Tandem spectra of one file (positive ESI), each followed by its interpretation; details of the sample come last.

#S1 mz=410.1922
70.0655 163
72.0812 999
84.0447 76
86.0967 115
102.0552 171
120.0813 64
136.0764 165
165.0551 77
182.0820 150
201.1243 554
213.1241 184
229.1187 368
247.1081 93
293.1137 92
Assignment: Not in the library, but it fragments like Glu-Val-Phe (CC(C)C(NC(=O)C(N)CCC(=O)O)C(=O)NC(Cc1ccccc1)C(=O)O) offset by +15.9949 = +O. So [M+H]+ of C19H27N3O7. The link is tentative. RT = 1.5 min.
Peak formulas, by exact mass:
m/z 229.1187 C10H17N2O4+
m/z 213.1241 C10H17N2O3+
m/z 201.1243 C9H17N2O3+
m/z 182.0820 C9H12NO3+
m/z 165.0551 C9H9O3+
m/z 136.0764 C8H10NO+
m/z 120.0813 C8H10N+
m/z 102.0552 C4H8NO2+
m/z 86.0967 C5H12N+
m/z 84.0447 C4H6NO+
m/z 72.0812 C4H10N+
m/z 70.0655 C4H8N+

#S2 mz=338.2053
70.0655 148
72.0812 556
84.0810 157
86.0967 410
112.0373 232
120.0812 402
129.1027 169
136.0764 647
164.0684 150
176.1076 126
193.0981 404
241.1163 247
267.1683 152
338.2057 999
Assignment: Likely formula C15H29N3O4 ([M+Na]+, ion C15H29N3NaO4+). Another ion of the same compound would help confirm this. (p = 0.91). RT = 1.4 min.
Peak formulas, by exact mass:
m/z 338.2057 C15H29N3NaO4+ (precursor)
m/z 267.1683 C12H24N2NaO3+ loss of C3H5NO
m/z 241.1163 C9H18N2NaO4+ loss of C6H11N
m/z 176.1076 C11H14NO+
m/z 164.0684 C7H11NNaO2+
m/z 136.0764 C8H10NO+
m/z 129.1027 C6H13N2O+
m/z 120.0812 C8H10N+
m/z 112.0373 C3H7NNaO2+
m/z 86.0967 C5H12N+
m/z 84.0810 C5H10N+
m/z 72.0812 C4H10N+
m/z 70.0655 C4H8N+

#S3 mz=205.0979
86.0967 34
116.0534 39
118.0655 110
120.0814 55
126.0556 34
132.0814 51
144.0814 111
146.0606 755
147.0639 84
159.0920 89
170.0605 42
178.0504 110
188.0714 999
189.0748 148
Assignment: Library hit: Tryptophan; C11H12N2O2; [M+H]+; NC(Cc1c[nH]c2ccccc12)C(=O)O. Ambiguous: O=C(O)CNCc1c[nH]c2ccccc12 fits too. RT = 1.4 min.
Peak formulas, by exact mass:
m/z 188.0714 C11H10NO2+ loss of NH3
m/z 170.0605 C11H8NO+ loss of H2O + NH3
m/z 159.0920 C10H11N2+ loss of CH2O2
m/z 146.0606 C9H8NO+ loss of C2H5NO
m/z 144.0814 C10H10N+ loss of CH3NO2
m/z 132.0814 C9H10N+ loss of C2H3NO2
m/z 118.0655 C8H8N+ loss of C3H5NO2

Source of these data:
Sample origin: Mus musculus
Instrument: Q Exactive
Material: feces
Data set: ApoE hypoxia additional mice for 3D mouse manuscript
